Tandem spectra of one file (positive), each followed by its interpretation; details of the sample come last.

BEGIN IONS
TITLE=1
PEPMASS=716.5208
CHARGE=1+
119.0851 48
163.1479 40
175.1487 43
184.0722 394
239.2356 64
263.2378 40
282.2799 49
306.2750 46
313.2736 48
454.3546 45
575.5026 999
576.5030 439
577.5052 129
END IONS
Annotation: Composition C39H75NO8P+; not identified further. Class: Glycerophospholipids. Observed at 515 s.
Fragment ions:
  119.0851 C9H11+
  163.1479 C12H19+
  184.0722 C5H15NO4P+
  239.2356 C16H31O+
  313.2736 C19H37O3+
  575.5026 C37H67O4+ (C2H8NO4P lost)

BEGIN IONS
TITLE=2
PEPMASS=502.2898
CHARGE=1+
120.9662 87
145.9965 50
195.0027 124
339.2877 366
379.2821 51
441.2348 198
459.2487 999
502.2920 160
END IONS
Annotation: C23H46NO7P, seen as [M+Na]+: LPE 18:1. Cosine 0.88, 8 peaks. Observed at 400 s.
Fragment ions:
  145.9965 C2H6NNaO3P+
  195.0027 C3H9NaO6P+
  339.2877 C21H39O3+ (C2H7NNaO4P lost)
  379.2821 C21H40NaO4+ (C2H6NO3P lost)
  441.2348 C21H39NaO6P+ (C2H7NO lost)
  459.2487 C21H41NaO7P+ (C2H5N lost)
  502.2920 precursor

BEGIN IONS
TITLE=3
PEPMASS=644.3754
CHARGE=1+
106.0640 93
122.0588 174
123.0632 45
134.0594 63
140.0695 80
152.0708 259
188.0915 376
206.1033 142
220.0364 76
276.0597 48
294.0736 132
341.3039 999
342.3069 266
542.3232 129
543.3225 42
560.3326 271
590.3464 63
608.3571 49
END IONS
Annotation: C29H59NO12P+; most likely C29H58NO12P as [M+H]+. No structure assigned. Observed at 416 s.
Fragment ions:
  106.0640 C7H8N+
  122.0588 C7H8NO+
  134.0594 C8H8NO+
  140.0695 C7H10NO2+
  152.0708 C8H10NO2+
  188.0915 C8H14NO4+
  220.0364 C7H11NO5P+
  341.3039 C21H41O3+
  542.3232 C28H49NO7P+ (CH10O5 lost)
  560.3326 C28H51NO8P+ (CH8O4 lost)
Possible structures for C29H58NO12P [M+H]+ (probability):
  0.32 CCCCCCCCCCCCCCCCCC(=O)OCC(O)COP(=O)(O)OCCNCC1(O)OCC(O)C(O)C1O
  0.17 CCCCCCCCCCCCCCCCCC(=O)OC(CO)COP(=O)(O)OCCNCC1(O)OCC(O)C(O)C1O
  0.51 other

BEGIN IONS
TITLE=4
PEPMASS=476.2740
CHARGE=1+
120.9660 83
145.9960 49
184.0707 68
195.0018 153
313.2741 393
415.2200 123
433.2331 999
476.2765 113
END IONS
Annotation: C21H44NO7P, seen as [M+Na]+: LPE 16:0. Observed at 390 s.
Fragment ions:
  195.0018 C3H9NaO6P+
  313.2741 C19H37O3+ (C2H7NNaO4P lost)
  415.2200 C19H37NaO6P+ (C2H7NO lost)
  433.2331 C19H39NaO7P+ (C2H5N lost)
  476.2765 precursor

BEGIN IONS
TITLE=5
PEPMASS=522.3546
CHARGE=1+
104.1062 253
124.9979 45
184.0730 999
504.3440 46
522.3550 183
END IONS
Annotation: Level 3: LPC 18:1 | C26H52NO7P | [M+H]+. Observed at 405 s.
Fragment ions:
  104.1062 C5H14NO+
  184.0730 C5H15NO4P+
  504.3440 C26H51NO6P+ (H2O lost)
  522.3550 precursor

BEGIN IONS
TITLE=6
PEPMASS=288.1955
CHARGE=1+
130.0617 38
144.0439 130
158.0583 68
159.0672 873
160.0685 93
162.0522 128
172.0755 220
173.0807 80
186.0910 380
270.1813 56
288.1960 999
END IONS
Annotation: Composition C18H26NO2+; not identified further. Observed at 362 s.
Fragment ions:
  144.0439 C9H6NO+ (C9H20O lost)
  158.0583 C10H8NO+ (C8H18O lost)
  159.0672 C10H9NO+•
  172.0755 C11H10NO+ (C7H16O lost)
  186.0910 C12H12NO+ (C6H14O lost)
  288.1960 precursor

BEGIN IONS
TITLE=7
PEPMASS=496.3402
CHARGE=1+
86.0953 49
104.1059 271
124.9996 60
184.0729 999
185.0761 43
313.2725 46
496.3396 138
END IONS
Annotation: LPC 16:0, C24H50NO7P, [M+H]+; lysophosphatidylcholine by its class-specific fragments. Branching and the place of the chain on the backbone are not determined. Observed at 395 s.
Fragment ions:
  86.0953 C5H12N+
  104.1059 C5H14NO+
  124.9996 C2H6O4P+
  184.0729 C5H15NO4P+
  313.2725 C19H37O3+ (C5H14NO4P lost)
  496.3396 precursor

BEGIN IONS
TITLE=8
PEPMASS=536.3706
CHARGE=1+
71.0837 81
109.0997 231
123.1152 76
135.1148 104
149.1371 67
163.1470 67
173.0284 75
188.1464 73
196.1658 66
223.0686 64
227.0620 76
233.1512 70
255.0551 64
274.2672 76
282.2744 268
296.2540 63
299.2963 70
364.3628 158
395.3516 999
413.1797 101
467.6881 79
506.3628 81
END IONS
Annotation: lysophosphatidylethanolamine; LPE 22:1; C27H54NO7P; [M+H]+. Observed at 488 s.
Fragment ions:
  109.0997 C8H13+
  163.1470 C12H19+
  233.1512 C15H21O2+
  395.3516 C25H47O3+ (C2H8NO4P lost)

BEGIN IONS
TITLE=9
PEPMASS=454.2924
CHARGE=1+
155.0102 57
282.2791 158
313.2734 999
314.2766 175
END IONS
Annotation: Lipid: LPE 16:0 (C21H44NO7P, [M+H]+). Observed at 388 s.
Fragment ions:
  155.0102 C3H8O5P+
  282.2791 C18H36NO+ (C3H9O6P lost)
  313.2734 C19H37O3+ (C2H8NO4P lost)

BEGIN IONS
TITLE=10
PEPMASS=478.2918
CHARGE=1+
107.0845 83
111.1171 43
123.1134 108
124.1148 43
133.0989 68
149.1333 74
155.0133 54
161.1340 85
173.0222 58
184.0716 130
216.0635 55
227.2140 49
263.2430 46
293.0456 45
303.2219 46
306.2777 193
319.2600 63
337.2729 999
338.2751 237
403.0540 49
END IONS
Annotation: Composition C23H45NO7P+; not identified further. Class: Glycerophospholipids. Observed at 376 s.
Fragment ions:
  107.0845 C8H11+
  111.1171 C8H15+
  184.0716 C5H15NO4P+
  306.2777 C20H36NO+ (C3H9O6P lost)
  319.2600 C21H35O2+ (C2H10NO5P lost)
  337.2729 C21H37O3+ (C2H8NO4P lost)

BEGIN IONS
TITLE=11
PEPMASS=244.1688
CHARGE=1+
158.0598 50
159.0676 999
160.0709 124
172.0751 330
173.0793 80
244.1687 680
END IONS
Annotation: HHQ, CCCCCCCc1cc(=O)c2ccccc2[nH]1; C16H21NO, [M+H]+. No standard was run. Observed at 305 s.
Fragment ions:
  158.0598 C10H8NO+ from *Cc1cc(=O)c2ccccc2[nH]1
  159.0676 C10H9NO+•
  172.0751 C11H10NO+ from *CCc1cc(=O)c2ccccc2[nH]1
  244.1687 precursor
Possible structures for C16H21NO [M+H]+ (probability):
  1.00 HHQ, CCCCCCCc1cc(=O)c2ccccc2[nH]1
  0.00 other

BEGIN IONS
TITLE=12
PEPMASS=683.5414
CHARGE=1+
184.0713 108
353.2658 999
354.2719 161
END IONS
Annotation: Composition C38H76NaO8+; not identified further. Observed at 512 s.
Fragment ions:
  184.0713 C9H12O4+•

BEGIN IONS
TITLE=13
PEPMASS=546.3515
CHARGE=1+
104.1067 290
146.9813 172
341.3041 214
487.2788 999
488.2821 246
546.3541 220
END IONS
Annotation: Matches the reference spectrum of LPC 18:0: C26H54NO7P, ion [M+Na]+. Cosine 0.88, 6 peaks. Observed at 438 s.
Fragment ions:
  104.1067 C5H14NO+
  146.9813 C2H5NaO4P+
  341.3041 C21H41O3+
  487.2788 C23H45NaO7P+ (C3H9N lost)
  546.3541 precursor

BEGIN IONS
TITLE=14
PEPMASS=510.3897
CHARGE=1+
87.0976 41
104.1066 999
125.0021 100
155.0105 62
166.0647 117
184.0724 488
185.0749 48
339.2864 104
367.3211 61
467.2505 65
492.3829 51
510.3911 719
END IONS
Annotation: C26H57NO6P+; most likely C26H56NO6P as [M+H]+. No structure assigned. Observed at 452 s.
Fragment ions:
  104.1066 C5H14NO+
  155.0105 C3H8O5P+
  184.0724 C5H15NO4P+
  367.3211 C23H43O3+ (C3H14NO3P lost)
  510.3911 precursor

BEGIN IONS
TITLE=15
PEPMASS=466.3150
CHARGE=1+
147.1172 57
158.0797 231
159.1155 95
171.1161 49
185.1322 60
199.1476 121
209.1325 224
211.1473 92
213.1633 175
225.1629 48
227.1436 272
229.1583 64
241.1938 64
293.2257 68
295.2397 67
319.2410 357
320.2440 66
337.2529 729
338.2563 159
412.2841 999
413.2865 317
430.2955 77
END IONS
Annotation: [M+H]+ of C26H43NO6. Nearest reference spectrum glycocholic acid, CC(CCC(=O)NCC(=O)O)C1CCC2C3C(O)CC4CC(O)CCC4(C)C3CC(O)C12C; the fit is partial, so an isomer is as likely. Observed at 276 s.
Fragment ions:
  158.0797 C7H12NO3+
  159.1155 C12H15+
  171.1161 C13H15+
  185.1322 C14H17+
  199.1476 C15H19+
  209.1325 C16H17+
  211.1473 C16H19+
  213.1633 C16H21+
  225.1629 C17H21+
  241.1938 C18H25+
  319.2410 C24H31+ (C2H13NO6 lost)
  337.2529 C24H33O+ (C2H11NO5 lost)
  412.2841 C26H38NO3+ (3 H2O lost)
  430.2955 C26H40NO4+ (2 H2O lost)

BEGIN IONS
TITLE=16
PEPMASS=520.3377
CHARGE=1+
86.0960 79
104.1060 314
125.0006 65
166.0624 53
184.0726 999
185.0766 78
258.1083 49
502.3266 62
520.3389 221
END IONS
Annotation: Level 3: LPC 18:2 | C26H50NO7P | [M+H]+. Observed at 380 s.
Fragment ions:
  86.0960 C5H12N+
  104.1060 C5H14NO+
  166.0624 C5H13NO3P+
  184.0726 C5H15NO4P+
  258.1083 C8H21NO6P+
  502.3266 C26H49NO6P+ (H2O lost)
  520.3389 precursor

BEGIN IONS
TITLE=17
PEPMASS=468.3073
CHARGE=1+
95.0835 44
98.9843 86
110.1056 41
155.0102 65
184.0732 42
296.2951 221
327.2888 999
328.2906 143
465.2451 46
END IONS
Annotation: Lipid: LPE 17:0 (C22H46NO7P, [M+H]+). Observed at 410 s.
Fragment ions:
  98.9843 H4O4P+
  155.0102 C3H8O5P+
  296.2951 C19H38NO+ (C3H9O6P lost)
  327.2888 C20H39O3+ (C2H8NO4P lost)

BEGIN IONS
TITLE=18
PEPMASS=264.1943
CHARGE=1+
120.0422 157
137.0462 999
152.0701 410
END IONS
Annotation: C16H26NO2+; most likely C16H25NO2 as [M+H]+. No structure assigned. Observed at 469 s.
Fragment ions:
  137.0462 C7H7NO2+•
  152.0701 C8H10NO2+ (C8H16 lost)
Possible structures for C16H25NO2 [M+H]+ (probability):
  0.30 2-ethylhexyl 4-(methylamino)benzoate, CCCCC(CC)COC(=O)c1ccc(NC)cc1
  0.08 octan-2-yl 4-(methylamino)benzoate, CCCCCCC(C)OC(=O)c1ccc(NC)cc1
  0.62 other

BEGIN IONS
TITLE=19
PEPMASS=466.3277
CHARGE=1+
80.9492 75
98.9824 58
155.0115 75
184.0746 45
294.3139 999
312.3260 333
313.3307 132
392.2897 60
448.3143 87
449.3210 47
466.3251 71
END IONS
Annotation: C23H49NO6P+; most likely C23H48NO6P as [M+H]+. No structure assigned. Observed at 453 s.
Fragment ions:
  294.3139 C20H40N+ (C3H9O6P lost)
  312.3260 C20H42NO+ (C3H7O5P lost)
  392.2897 C20H43NO4P+ (C3H6O2 lost)
  448.3143 C23H47NO5P+ (H2O lost)
  466.3251 precursor
Possible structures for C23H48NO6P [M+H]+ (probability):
  0.09 CCCCCCCCC=CCCCCCCCCNCCOP(=O)(O)OCC(O)CO (in silico)
  0.91 other

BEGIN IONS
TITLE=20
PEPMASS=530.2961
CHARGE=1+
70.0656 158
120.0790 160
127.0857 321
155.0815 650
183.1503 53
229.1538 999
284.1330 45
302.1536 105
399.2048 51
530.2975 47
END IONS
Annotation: C27H40N5O6+; most likely C27H39N5O6 as [M+H]+. No structure assigned. Observed at 200 s.
Fragment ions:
  70.0656 C4H8N+
  127.0857 C6H11N2O+
  155.0815 C7H11N2O2+
  229.1538 C11H21N2O3+
  284.1330 C11H18N5O4+
  399.2048 C26H27N2O2+ (CH13N3O4 lost)
  530.2975 precursor
Possible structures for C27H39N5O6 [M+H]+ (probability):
  0.49 CCC(C)C(NC(=O)C1CCCN1C(=O)C(Cc1ccccc1)NC(=O)C1CCCN1C(=O)CN)C(=O)O
  0.21 CC(C)CC(NC(=O)C1CCCN1C(=O)C(Cc1ccccc1)NC(=O)C1CCCN1C(=O)CN)C(=O)O
  0.30 other

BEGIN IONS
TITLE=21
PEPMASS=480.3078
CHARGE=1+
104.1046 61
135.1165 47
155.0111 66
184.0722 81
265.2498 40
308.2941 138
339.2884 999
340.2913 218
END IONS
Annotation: Composition C23H47NO7P+; not identified further. Observed at 402 s.
Fragment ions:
  135.1165 C10H15+
  184.0722 C5H15NO4P+
  265.2498 C18H33O+
  308.2941 C20H38NO+ (C3H9O6P lost)
  339.2884 C21H39O3+ (C2H8NO4P lost)

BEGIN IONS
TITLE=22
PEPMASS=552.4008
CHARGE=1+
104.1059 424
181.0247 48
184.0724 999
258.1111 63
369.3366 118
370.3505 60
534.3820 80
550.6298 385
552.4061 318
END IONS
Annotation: [M+H]+ of LPC 20:0, C28H58NO7P (rule-based lipid annotation). Observed at 493 s.
Fragment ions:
  104.1059 C5H14NO+
  181.0247 C5H10O5P+
  184.0724 C5H15NO4P+
  552.4061 precursor

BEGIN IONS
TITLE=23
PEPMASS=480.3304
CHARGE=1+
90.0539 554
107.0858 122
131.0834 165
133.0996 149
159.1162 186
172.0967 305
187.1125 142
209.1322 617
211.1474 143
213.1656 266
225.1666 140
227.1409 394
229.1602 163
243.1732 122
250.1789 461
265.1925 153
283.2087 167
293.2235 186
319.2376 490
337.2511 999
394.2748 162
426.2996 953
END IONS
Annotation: C27H45NO6, [M+H]+: Ala-CA or an isomer (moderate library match). CC(NC(=O)CCC(C)C1CCC2C3C(O)CC4CC(O)CCC4(C)C3CC(O)C12C)C(=O)O. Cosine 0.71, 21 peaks. Observed at 296 s.
Fragment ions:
  90.0539 C3H8NO2+
  107.0858 C8H11+
  133.0996 C10H13+
  159.1162 C12H15+
  172.0967 C8H14NO3+
  209.1322 C16H17+
  211.1474 C16H19+
  227.1409 C16H19O+
  243.1732 C17H23O+
  337.2511 C24H33O+ (C3H13NO5 lost)
  426.2996 C27H40NO3+ (3 H2O lost)

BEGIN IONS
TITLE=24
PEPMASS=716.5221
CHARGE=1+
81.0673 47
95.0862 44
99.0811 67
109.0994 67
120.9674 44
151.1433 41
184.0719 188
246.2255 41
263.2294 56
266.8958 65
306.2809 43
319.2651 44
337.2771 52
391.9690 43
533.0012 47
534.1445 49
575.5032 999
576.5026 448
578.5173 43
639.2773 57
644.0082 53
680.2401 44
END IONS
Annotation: Composition C39H75NO8P+; not identified further. Observed at 459 s.
Fragment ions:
  120.9674 C2H2O4P+
  184.0719 C5H15NO4P+
  575.5032 C37H67O4+ (C2H8NO4P lost)

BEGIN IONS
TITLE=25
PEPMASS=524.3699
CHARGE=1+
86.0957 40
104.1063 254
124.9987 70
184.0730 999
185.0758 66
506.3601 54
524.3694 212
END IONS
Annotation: lysophosphatidylcholine; LPC 18:0; C26H54NO7P; [M+H]+. Observed at 441 s.
Fragment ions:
  86.0957 C5H12N+
  104.1063 C5H14NO+
  124.9987 C2H6O4P+
  184.0730 C5H15NO4P+
  506.3601 C26H53NO6P+ (H2O lost)
  524.3694 precursor

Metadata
MS platform: impact
Run type: medium control
Medium: SCFM1 with 0.5% porcine gastric mucin
Time: 72 h
Title: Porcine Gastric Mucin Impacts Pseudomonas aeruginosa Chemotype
